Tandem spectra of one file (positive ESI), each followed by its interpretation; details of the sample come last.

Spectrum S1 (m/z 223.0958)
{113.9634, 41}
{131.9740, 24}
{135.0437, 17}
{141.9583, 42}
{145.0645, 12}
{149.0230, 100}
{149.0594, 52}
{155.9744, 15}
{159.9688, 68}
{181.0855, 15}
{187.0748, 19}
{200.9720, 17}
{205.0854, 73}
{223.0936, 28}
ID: Likely formula C12H14O4 ([M+H]+, ion C12H15O4+). (p = 0.98). Elutes at 92 s.
Fragment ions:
  135.0437 C8H7O2+ loss of C4H8O2
  145.0645 C10H9O+ loss of C2H6O3
  149.0230 C8H5O3+ loss of C4H10O
  149.0594 C9H9O2+ loss of C3H6O2
  181.0855 C10H13O3+ loss of C2H2O
  187.0748 C12H11O2+ loss of 2 H2O
  205.0854 C12H13O3+ loss of H2O
  223.0936 C12H15O4+ precursor

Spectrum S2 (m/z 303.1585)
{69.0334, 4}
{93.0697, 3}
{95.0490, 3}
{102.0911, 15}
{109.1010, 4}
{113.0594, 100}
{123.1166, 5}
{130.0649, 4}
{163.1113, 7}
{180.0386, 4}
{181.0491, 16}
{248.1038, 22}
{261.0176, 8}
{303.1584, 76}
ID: Best ion formula, uncertain: C18H23O4+. (p = 0.81). Elutes at 92 s.
Fragment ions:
  113.0594 C6H9O2+
  123.1166 C9H15+
  163.1113 C11H15O+
  181.0491 C9H9O4+
  248.1038 C14H16O4+•
  303.1584 C18H23O4+ precursor

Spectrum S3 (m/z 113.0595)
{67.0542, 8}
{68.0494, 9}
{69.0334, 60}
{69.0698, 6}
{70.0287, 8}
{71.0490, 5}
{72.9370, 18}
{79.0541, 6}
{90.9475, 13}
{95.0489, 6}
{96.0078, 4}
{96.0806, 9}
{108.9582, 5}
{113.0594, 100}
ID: The ion is C6H9O2+. (p = 1.00). Elutes at 96 s.
Structure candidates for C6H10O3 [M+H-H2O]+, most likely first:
  (Hydroxyethyl)methacrylate, C=C(C)C(=O)OCCO: 37%
  something else: 63%
Fragment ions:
  67.0542 C5H7+ loss of CH2O2
  69.0334 C4H5O+ loss of C2H4O
  69.0698 C5H9+ loss of CO2
  71.0490 C4H7O+ loss of C2H2O
  95.0489 C6H7O+ loss of H2O
  113.0594 C6H9O2+ precursor

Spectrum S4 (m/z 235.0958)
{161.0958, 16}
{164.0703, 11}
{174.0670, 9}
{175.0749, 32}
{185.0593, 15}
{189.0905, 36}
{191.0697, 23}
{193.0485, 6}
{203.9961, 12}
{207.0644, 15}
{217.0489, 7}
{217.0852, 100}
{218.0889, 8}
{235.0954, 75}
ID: Likely formula C13H14O4 ([M+H]+, ion C13H15O4+). (p = 0.81). Elutes at 97 s.
Fragment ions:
  161.0958 C11H13O+ loss of C2H2O3
  175.0749 C11H11O2+ loss of C2H4O2
  185.0593 C12H9O2+ loss of CH6O2
  189.0905 C12H13O2+ loss of CH2O2
  191.0697 C11H11O3+ loss of C2H4O
  193.0485 C10H9O4+ loss of C3H6
  207.0644 C11H11O4+ loss of C2H4
  217.0852 C13H13O3+ loss of H2O
  235.0954 C13H15O4+ precursor

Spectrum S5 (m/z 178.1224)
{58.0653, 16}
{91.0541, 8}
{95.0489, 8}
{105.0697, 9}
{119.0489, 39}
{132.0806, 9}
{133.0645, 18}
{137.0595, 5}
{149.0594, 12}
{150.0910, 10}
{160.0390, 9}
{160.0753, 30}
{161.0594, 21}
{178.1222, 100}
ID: The ion is C11H16NO+. (p = 0.96). Elutes at 98 s.
Structure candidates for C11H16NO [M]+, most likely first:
  (2-formylphenyl)methyl-trimethylazanium, C[N+](C)(C)Cc1ccccc1C=O: 25%
  trimethyl(phenacyl)azanium, C[N+](C)(C)CC(=O)c1ccccc1: 4%
  (3-formylphenyl)methyl-trimethylazanium, C[N+](C)(C)Cc1cccc(C=O)c1: 3%
  something else: 68%
Fragment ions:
  58.0653 C3H8N+
  91.0541 C7H7+ loss of C4H9NO
  95.0489 C6H7O+ loss of C5H9N
  105.0697 C8H9+ loss of C3H7NO
  119.0489 C8H7O+ loss of C3H9N
  132.0806 C9H10N+ loss of C2H6O
  133.0645 C9H9O+ loss of C2H7N
  150.0910 C9H12NO+ loss of C2H4
  178.1222 C11H16NO+ precursor

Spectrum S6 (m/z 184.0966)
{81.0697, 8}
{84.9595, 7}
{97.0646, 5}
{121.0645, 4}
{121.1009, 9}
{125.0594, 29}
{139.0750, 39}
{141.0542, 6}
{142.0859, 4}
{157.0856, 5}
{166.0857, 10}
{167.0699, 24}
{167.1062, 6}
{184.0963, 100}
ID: The ion is C9H14NO3+. (p = 1.00). Elutes at 99 s.
Fragment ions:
  81.0697 C6H9+
  97.0646 C6H9O+ loss of C3H5NO2
  121.0645 C8H9O+ loss of CH5NO2
  125.0594 C7H9O2+ loss of C2H5NO
  139.0750 C8H11O2+ loss of CH3NO
  141.0542 C7H9O3+ loss of C2H5N
  142.0859 C7H12NO2+ loss of C2H2O
  157.0856 C8H13O3+ loss of HCN
  166.0857 C9H12NO2+ loss of H2O
  167.0699 C9H11O3+ loss of NH3
  184.0963 C9H14NO3+ precursor

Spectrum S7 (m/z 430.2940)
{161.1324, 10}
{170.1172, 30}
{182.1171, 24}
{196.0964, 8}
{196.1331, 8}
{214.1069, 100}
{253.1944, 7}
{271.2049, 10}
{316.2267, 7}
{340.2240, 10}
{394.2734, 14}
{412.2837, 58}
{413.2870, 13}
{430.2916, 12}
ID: [M+H]+ of C26H39NO4; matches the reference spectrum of c1(O)c(C(=O)C2C3C(C)CC(C)CC3C=CC2C2(C)OC2C)c(O)c(C(C)CC)n1C. Elutes at 100 s.
Fragment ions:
  161.1324 C12H17+
  170.1172 C9H16NO2+ (*c1c(O)c(C(C)CC)n(C)c1O)
  182.1171 C10H16NO2+
  196.0964 C10H14NO3+ (*C(=O)c1c(O)c(C(C)CC)n(C)c1O)
  196.1331 C11H18NO2+
  214.1069 C10H16NO4+
  316.2267 C20H30NO2+
  394.2734 C26H36NO2+ loss of 2 H2O
  412.2837 C26H38NO3+ loss of H2O
  430.2916 C26H40NO4+ precursor

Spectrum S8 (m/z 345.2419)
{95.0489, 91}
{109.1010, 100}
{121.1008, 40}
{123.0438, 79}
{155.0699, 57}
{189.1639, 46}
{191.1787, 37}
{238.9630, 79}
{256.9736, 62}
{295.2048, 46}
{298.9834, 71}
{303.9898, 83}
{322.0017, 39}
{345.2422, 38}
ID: The ion is C22H33O3+. Likely class: Prenol lipids. (p = 1.00). Elutes at 100 s.
Fragment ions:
  95.0489 C6H7O+
  109.1010 C8H13+
  121.1008 C9H13+
  123.0438 C7H7O2+
  155.0699 C8H11O3+
  189.1639 C14H21+
  191.1787 C14H23+
  295.2048 C21H27O+ loss of CH6O2
  345.2422 C22H33O3+ precursor

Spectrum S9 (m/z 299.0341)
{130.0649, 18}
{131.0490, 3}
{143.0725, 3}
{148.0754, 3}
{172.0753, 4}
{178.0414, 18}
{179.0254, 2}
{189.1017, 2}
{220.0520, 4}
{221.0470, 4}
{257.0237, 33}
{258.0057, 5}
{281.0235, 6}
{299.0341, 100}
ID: The ion is C13H13Cl2N2O2+. (p = 0.93). Elutes at 102 s.
Fragment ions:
  130.0649 C9H8N+
  131.0490 C9H7O+
  143.0725 C10H9N+•
  148.0754 C9H10NO+
  172.0753 C11H10NO+
  178.0414 C10H9ClN+
  179.0254 C10H8ClO+
  189.1017 C11H13N2O+
  220.0520 C12H11ClNO+ loss of CH2ClNO
  221.0470 C11H10ClN2O+ loss of C2H3ClO
  257.0237 C11H11Cl2N2O+ loss of C2H2O
  281.0235 C13H11Cl2N2O+ loss of H2O
  299.0341 C13H13Cl2N2O2+ precursor

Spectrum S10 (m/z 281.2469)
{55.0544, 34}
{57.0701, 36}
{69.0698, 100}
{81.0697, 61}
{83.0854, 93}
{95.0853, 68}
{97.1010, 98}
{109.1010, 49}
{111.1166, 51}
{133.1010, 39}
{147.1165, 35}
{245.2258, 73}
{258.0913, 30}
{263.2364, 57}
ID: The ion is C18H33O2+. (p = 1.00). Elutes at 103 s.
Fragment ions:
  55.0544 C4H7+
  57.0701 C4H9+
  69.0698 C5H9+
  81.0697 C6H9+
  83.0854 C6H11+
  95.0853 C7H11+
  97.1010 C7H13+
  109.1010 C8H13+
  111.1166 C8H15+
  133.1010 C10H13+
  147.1165 C11H15+
  245.2258 C18H29+ loss of 2 H2O
  263.2364 C18H31O+ loss of H2O

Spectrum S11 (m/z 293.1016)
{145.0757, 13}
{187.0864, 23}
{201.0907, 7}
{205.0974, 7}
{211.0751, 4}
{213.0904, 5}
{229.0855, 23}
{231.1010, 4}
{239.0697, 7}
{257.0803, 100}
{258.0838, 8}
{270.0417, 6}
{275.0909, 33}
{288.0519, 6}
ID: Level 3: C15H16O6 | [M+H]+ | Altenuene or isomer | COc1cc(O)c2c(c1)C1=CC(O)C(O)CC1(C)OC2=O. Compound class: Organoheterocyclic compounds > Benzopyrans. Elutes at 104 s.
Fragment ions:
  201.0907 C13H13O2+ loss of C2H4O4
  211.0751 C14H11O2+ loss of CH6O4
  213.0904 C14H13O2+ loss of CH4O4
  229.0855 C14H13O3+ loss of CH2O2 + H2O
  231.1010 C14H15O3+ loss of CH2O3
  239.0697 C15H11O3+ loss of 3 H2O
  257.0803 C15H13O4+ loss of 2 H2O
  275.0909 C15H15O5+ loss of H2O

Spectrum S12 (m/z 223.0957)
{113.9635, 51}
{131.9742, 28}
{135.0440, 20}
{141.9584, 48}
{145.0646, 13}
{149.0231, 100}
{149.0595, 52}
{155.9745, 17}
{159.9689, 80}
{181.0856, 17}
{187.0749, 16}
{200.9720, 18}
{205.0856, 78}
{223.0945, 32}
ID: Likely formula C12H14O4 ([M+H]+, ion C12H15O4+). (p = 0.98). Elutes at 104 s.
Fragment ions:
  135.0440 C8H7O2+ loss of C4H8O2
  145.0646 C10H9O+ loss of C2H6O3
  149.0231 C8H5O3+ loss of C4H10O
  149.0595 C9H9O2+ loss of C3H6O2
  181.0856 C10H13O3+ loss of C2H2O
  187.0749 C12H11O2+ loss of 2 H2O
  205.0856 C12H13O3+ loss of H2O
  223.0945 C12H15O4+ precursor

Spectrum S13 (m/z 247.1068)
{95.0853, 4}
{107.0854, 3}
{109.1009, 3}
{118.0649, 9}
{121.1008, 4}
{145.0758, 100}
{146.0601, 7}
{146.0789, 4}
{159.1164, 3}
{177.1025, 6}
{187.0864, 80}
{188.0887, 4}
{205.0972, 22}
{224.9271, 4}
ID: Likely formula C13H14N2O3 ([M+H]+, ion C13H15N2O3+). (p = 0.91). Elutes at 104 s.
Fragment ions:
  118.0649 C8H8N+
  121.1008 C9H13+
  145.0758 C9H9N2+
  146.0601 C9H8NO+
  177.1025 C10H13N2O+ loss of C3H2O2
  187.0864 C11H11N2O+ loss of C2H4O2
  205.0972 C11H13N2O2+ loss of C2H2O

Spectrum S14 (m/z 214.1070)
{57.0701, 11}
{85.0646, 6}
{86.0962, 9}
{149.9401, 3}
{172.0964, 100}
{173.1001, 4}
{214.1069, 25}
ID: The ion is C10H16NO4+. (p = 1.00). Elutes at 104 s.
Fragment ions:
  57.0701 C4H9+
  85.0646 C5H9O+
  86.0962 C5H12N+
  172.0964 C8H14NO3+ loss of C2H2O
  214.1069 C10H16NO4+ precursor

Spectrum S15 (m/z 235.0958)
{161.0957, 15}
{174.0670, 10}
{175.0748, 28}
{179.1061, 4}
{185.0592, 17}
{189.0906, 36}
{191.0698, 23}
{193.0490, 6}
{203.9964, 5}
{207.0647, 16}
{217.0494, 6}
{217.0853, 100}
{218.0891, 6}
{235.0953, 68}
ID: Likely formula C13H14O4 ([M+H]+, ion C13H15O4+). (p = 0.83). Elutes at 108 s.
Fragment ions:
  161.0957 C11H13O+ loss of C2H2O3
  175.0748 C11H11O2+ loss of C2H4O2
  179.1061 C11H15O2+ loss of C2O2
  185.0592 C12H9O2+ loss of CH6O2
  189.0906 C12H13O2+ loss of CH2O2
  191.0698 C11H11O3+ loss of C2H4O
  193.0490 C10H9O4+ loss of C3H6
  207.0647 C11H11O4+ loss of C2H4
  217.0853 C13H13O3+ loss of H2O
  235.0953 C13H15O4+ precursor

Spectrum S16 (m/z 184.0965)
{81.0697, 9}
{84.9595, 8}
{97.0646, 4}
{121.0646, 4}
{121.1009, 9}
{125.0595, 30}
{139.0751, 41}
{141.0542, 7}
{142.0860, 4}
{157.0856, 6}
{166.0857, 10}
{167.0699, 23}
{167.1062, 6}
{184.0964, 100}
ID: Likely formula C9H13NO3 ([M+H]+, ion C9H14NO3+). (p = 0.93). Elutes at 109 s.
Structure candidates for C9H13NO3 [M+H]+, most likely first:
  3-Aipta, CC(=O)C1=C(O)C(C(C)C)NC1=O: 20%
  something else: 80%
Fragment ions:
  81.0697 C6H9+
  97.0646 C6H9O+ loss of C3H5NO2
  121.0646 C8H9O+ loss of CH5NO2
  125.0595 C7H9O2+ loss of C2H5NO
  139.0751 C8H11O2+ loss of CH3NO
  141.0542 C7H9O3+ loss of C2H5N
  142.0860 C7H12NO2+ loss of C2H2O
  157.0856 C8H13O3+ loss of HCN
  166.0857 C9H12NO2+ loss of H2O
  167.0699 C9H11O3+ loss of NH3
  184.0964 C9H14NO3+ precursor

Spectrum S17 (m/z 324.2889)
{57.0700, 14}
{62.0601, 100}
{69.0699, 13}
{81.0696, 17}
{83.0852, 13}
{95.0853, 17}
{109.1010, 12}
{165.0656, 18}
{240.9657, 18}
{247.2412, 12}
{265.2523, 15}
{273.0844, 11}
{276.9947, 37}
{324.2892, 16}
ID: Level 3: NAE 18:2 | C20H37NO2 | [M+H]+. Elutes at 110 s.
Fragment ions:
  57.0700 C4H9+
  62.0601 C2H8NO+
  69.0699 C5H9+
  81.0696 C6H9+
  83.0852 C6H11+
  95.0853 C7H11+
  109.1010 C8H13+
  247.2412 C18H31+ loss of C2H7NO2
  265.2523 C18H33O+ loss of C2H5NO
  324.2892 C20H38NO2+ precursor

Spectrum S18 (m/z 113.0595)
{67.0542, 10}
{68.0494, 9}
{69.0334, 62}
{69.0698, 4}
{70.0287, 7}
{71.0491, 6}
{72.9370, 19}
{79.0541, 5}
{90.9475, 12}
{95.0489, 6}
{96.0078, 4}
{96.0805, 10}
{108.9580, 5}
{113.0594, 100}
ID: The ion is C6H9O2+. May be an in-source fragment. (p = 1.00). Elutes at 110 s.
Fragment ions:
  67.0542 C5H7+ loss of CH2O2
  69.0334 C4H5O+ loss of C2H4O
  69.0698 C5H9+ loss of CO2
  71.0491 C4H7O+ loss of C2H2O
  95.0489 C6H7O+ loss of H2O
  113.0594 C6H9O2+ precursor

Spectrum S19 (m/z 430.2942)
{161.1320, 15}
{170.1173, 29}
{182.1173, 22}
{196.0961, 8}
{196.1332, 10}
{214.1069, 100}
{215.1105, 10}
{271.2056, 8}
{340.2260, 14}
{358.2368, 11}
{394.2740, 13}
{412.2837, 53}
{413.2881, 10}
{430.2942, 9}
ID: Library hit: CCC(C)c1c(O)c(C(=O)C2C3C(C)CC(C)CC3C=CC2C2(C)OC2C)c(O)n1C; C26H39NO4; [M+H]+. Elutes at 110 s.
Fragment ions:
  161.1320 C12H17+
  170.1173 C9H16NO2+ (*c1c(O)c(C(C)CC)n(C)c1O)
  182.1173 C10H16NO2+
  196.0961 C10H14NO3+ (*C(=O)c1c(O)c(C(C)CC)n(C)c1O)
  196.1332 C11H18NO2+
  214.1069 C10H16NO4+
  340.2260 C22H30NO2+ loss of C4H10O2
  358.2368 C22H32NO3+ (*C1C=CC2CC(C)CC(C)C2C1C(=O)c1c(O)c(C(C)CC)n(C)c1O)
  394.2740 C26H36NO2+ loss of 2 H2O
  412.2837 C26H38NO3+ loss of H2O
  430.2942 C26H40NO4+ precursor

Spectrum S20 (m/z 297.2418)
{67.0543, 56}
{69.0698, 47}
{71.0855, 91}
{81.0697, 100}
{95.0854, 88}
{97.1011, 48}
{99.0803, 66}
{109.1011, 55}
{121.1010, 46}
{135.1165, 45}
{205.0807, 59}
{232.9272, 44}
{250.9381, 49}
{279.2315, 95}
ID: The ion is C18H33O3+. (p = 1.00). Elutes at 111 s.
Fragment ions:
  67.0543 C5H7+
  69.0698 C5H9+
  71.0855 C5H11+
  81.0697 C6H9+
  95.0854 C7H11+
  97.1011 C7H13+
  99.0803 C6H11O+
  109.1011 C8H13+
  121.1010 C9H13+
  135.1165 C10H15+
  279.2315 C18H31O2+ loss of H2O

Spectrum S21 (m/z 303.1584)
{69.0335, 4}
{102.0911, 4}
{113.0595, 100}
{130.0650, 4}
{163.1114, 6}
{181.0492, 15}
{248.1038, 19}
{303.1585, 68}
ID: The ion is C18H23O4+. (p = 0.98). Elutes at 112 s.
Fragment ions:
  113.0595 C6H9O2+
  163.1114 C11H15O+
  181.0492 C9H9O4+
  248.1038 C14H16O4+•
  303.1585 C18H23O4+ precursor

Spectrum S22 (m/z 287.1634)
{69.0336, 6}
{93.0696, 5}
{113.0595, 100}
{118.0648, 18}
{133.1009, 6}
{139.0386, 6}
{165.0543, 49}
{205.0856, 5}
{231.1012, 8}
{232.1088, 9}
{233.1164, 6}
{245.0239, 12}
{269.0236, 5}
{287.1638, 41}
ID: The ion is C18H23O3+. (p = 0.99). Elutes at 112 s.
Fragment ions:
  69.0336 C4H5O+
  93.0696 C7H9+
  113.0595 C6H9O2+
  133.1009 C10H13+
  139.0386 C7H7O3+
  165.0543 C9H9O3+
  205.0856 C12H13O3+ loss of C6H10
  231.1012 C14H15O3+ loss of C4H8
  233.1164 C14H17O3+ loss of C4H6
  287.1638 C18H23O3+ precursor

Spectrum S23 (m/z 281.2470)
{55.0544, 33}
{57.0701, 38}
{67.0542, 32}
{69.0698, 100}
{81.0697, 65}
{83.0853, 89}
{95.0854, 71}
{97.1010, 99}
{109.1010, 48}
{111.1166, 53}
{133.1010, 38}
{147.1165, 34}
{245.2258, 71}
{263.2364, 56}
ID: The ion is C18H33O2+. (p = 1.00). Elutes at 114 s.
Fragment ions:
  55.0544 C4H7+
  57.0701 C4H9+
  67.0542 C5H7+
  69.0698 C5H9+
  81.0697 C6H9+
  83.0853 C6H11+
  95.0854 C7H11+
  97.1010 C7H13+
  109.1010 C8H13+
  111.1166 C8H15+
  133.1010 C10H13+
  147.1165 C11H15+
  245.2258 C18H29+ loss of 2 H2O
  263.2364 C18H31O+ loss of H2O

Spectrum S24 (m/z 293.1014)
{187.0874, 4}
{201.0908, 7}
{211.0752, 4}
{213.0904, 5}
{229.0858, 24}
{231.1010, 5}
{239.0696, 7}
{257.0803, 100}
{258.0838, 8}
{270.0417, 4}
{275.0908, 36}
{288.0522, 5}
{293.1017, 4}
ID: [M+H]+, C15H16O6, COc1cc(O)c2c(c1)C1=CC(O)C(O)CC1(C)OC2=O, Altenuene [level 2]. Elutes at 114 s.
Fragment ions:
  201.0908 C13H13O2+ loss of C2H4O4
  211.0752 C14H11O2+ loss of CH6O4
  213.0904 C14H13O2+ loss of CH4O4
  229.0858 C14H13O3+ loss of CH2O2 + H2O
  231.1010 C14H15O3+ loss of CH2O3
  239.0696 C15H11O3+ loss of 3 H2O
  257.0803 C15H13O4+ loss of 2 H2O
  275.0908 C15H15O5+ loss of H2O
  293.1017 C15H17O6+ precursor

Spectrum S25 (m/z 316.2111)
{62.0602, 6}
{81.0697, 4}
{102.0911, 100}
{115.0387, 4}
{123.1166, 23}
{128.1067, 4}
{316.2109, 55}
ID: Likely formula C16H29NO5 ([M+H]+, ion C16H30NO5+). Likely class: Fatty Acyls. (p = 0.91). Elutes at 115 s.
Structure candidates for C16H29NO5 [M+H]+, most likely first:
  COC(=O)CCC(=O)OCCN1C(C)(C)CC(O)CC1(C)C: 11%
  CC1(C)CC(OC(=O)CCCC(=O)O)CC(C)(C)N1CCO (in silico): 3%
  COC(=O)CCC(=O)OC1CC(C)(C)N(CCO)C(C)(C)C1 (in silico): 3%
  something else: 83%
Fragment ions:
  62.0602 C2H8NO+
  81.0697 C6H9+
  102.0911 C5H12NO+
  123.1166 C9H15+
  316.2109 C16H30NO5+ precursor

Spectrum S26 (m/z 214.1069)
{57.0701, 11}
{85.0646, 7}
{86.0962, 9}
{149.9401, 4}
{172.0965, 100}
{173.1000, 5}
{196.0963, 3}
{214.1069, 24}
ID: The ion is C10H16NO4+. (p = 1.00). Elutes at 115 s.
Fragment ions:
  57.0701 C4H9+
  85.0646 C5H9O+
  86.0962 C5H12N+
  172.0965 C8H14NO3+ loss of C2H2O
  214.1069 C10H16NO4+ precursor

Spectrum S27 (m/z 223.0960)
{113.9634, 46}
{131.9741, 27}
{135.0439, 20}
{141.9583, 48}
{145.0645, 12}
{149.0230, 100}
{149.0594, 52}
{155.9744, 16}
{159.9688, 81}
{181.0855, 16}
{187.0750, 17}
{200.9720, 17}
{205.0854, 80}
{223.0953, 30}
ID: Likely formula C12H14O4 ([M+H]+, ion C12H15O4+). (p = 0.98). Elutes at 115 s.
Fragment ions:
  135.0439 C8H7O2+ loss of C4H8O2
  145.0645 C10H9O+ loss of C2H6O3
  149.0230 C8H5O3+ loss of C4H10O
  149.0594 C9H9O2+ loss of C3H6O2
  181.0855 C10H13O3+ loss of C2H2O
  187.0750 C12H11O2+ loss of 2 H2O
  205.0854 C12H13O3+ loss of H2O
  223.0953 C12H15O4+ precursor

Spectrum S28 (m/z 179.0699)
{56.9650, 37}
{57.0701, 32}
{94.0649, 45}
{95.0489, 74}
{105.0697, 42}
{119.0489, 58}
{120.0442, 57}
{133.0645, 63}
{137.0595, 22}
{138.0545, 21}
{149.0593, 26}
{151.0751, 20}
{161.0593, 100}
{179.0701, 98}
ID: Likely formula C10H10O3 ([M+H]+, ion C10H11O3+). (p = 0.88). Elutes at 117 s.
Fragment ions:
  95.0489 C6H7O+ loss of C4H4O2
  105.0697 C8H9+ loss of C2H2O3
  119.0489 C8H7O+ loss of C2H4O2
  133.0645 C9H9O+ loss of CH2O2
  137.0595 C8H9O2+ loss of C2H2O
  149.0593 C9H9O2+ loss of CH2O
  151.0751 C9H11O2+ loss of CO
  161.0593 C10H9O2+ loss of H2O
  179.0701 C10H11O3+ precursor

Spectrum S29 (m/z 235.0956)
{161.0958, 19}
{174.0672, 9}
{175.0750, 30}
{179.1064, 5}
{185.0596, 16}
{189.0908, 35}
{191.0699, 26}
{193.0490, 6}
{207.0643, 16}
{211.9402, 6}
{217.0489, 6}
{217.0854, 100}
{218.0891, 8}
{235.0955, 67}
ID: Likely formula C13H14O4 ([M+H]+, ion C13H15O4+). (p = 0.83). Elutes at 119 s.
Fragment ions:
  161.0958 C11H13O+ loss of C2H2O3
  175.0750 C11H11O2+ loss of C2H4O2
  179.1064 C11H15O2+ loss of C2O2
  185.0596 C12H9O2+ loss of CH6O2
  189.0908 C12H13O2+ loss of CH2O2
  191.0699 C11H11O3+ loss of C2H4O
  193.0490 C10H9O4+ loss of C3H6
  207.0643 C11H11O4+ loss of C2H4
  217.0854 C13H13O3+ loss of H2O
  235.0955 C13H15O4+ precursor

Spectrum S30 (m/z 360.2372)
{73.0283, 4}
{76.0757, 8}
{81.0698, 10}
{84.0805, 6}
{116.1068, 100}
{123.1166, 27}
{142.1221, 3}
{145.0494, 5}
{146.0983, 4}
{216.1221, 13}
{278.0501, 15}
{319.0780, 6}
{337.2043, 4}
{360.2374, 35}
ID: Likely formula C18H33NO6 ([M+H]+, ion C18H34NO6+). (p = 0.93). Elutes at 119 s.
Fragment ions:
  73.0283 C3H5O2+
  76.0757 C3H10NO+
  81.0698 C6H9+
  84.0805 C5H10N+
  116.1068 C6H14NO+
  123.1166 C9H15+
  145.0494 C6H9O4+
  216.1221 C10H18NO4+
  360.2374 C18H34NO6+ precursor

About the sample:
Species: Alternaria
Instrument: Q Exactive
Study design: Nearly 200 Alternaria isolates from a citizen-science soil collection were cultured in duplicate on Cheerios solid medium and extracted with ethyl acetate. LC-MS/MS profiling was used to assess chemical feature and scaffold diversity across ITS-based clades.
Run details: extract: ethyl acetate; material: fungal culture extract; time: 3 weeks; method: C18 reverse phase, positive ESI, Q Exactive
Data set: Chemical and Genetic Fungal Diversity
